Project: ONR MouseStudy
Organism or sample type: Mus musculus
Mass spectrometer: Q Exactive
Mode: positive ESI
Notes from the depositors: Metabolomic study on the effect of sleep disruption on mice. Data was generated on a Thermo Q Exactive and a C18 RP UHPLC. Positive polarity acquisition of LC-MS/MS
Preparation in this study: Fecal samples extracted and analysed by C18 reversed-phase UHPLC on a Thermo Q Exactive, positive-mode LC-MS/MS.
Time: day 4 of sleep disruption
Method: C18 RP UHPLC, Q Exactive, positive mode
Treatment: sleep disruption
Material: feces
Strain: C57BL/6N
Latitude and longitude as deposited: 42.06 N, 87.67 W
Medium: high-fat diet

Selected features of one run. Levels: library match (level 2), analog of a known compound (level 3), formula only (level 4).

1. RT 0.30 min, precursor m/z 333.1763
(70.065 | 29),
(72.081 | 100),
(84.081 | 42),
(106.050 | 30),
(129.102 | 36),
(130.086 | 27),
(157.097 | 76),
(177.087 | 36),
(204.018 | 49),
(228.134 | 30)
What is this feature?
Ion C13H25N4O6+, likely [M+H]+ of C13H24N4O6; structure open. Class: Polypeptides.
Candidates for C13H24N4O6 [M+H]+, with the chance of each: CC(NC(=O)CNC(=O)C(N)C(C)C)C(=O)NC(CO)C(=O)O (in silico) 0.16; not listed 0.84
Peak assignments: m/z 70.065 C4H8N+; m/z 72.081 C4H10N+; m/z 84.081 C5H10N+; m/z 106.050 C3H8NO3+; m/z 129.102 C6H13N2O+; m/z 130.086 C6H12NO2+; m/z 157.097 C7H13N2O2+; m/z 177.087 C6H13N2O4+; m/z 228.134 C10H18N3O3+

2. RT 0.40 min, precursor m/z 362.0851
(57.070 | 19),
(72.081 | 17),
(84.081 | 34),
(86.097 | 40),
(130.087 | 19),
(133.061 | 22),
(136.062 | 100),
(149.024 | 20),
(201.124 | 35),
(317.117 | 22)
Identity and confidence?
Ion C11H17N5O7P+, likely [M+H]+ of C11H16N5O7P; structure open.
Candidates for C11H16N5O7P [M+H]+, with the chance of each: COP(=O)(O)OCC1OC(n2cnc3c(N)ncnc32)C(O)C1O 0.18; 2'-O-methyladenosine 5'-monophosphate, COC1C(O)C(COP(=O)(O)O)OC1n1cnc2c(N)ncnc21 0.06; not listed 0.76
Peak assignments: m/z 57.070 C4H9+; m/z 72.081 C4H10N+; m/z 84.081 C5H10N+; m/z 86.097 C5H12N+; m/z 130.087 C6H12NO2+; m/z 133.061 C4H9N2O3+; m/z 136.062 C5H6N5+; m/z 149.024 C8H5O3+; m/z 201.124 C9H17N2O3+

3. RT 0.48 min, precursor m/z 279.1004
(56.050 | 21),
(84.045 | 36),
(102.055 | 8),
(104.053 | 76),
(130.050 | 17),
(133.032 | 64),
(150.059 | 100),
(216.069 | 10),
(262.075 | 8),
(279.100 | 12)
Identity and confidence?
gamma-Glutamylmethionine, C10H18N2O5S, [M+H]+, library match (level 2). SMILES C(=O)(CCC(N)C(=O)O)NC(CCSC)C(=O)O.
Peak assignments: m/z 56.050 C3H6N+; m/z 84.045 C4H6NO+; m/z 102.055 C4H8NO2+; m/z 104.053 C4H10NS+; m/z 130.050 C5H8NO3+; m/z 133.032 C5H9O2S+; m/z 150.059 C5H12NO2S+; m/z 216.069 C9H14NO3S+; m/z 262.075 C10H16NO5S+; m/z 279.100 C10H19N2O5S+ (precursor)
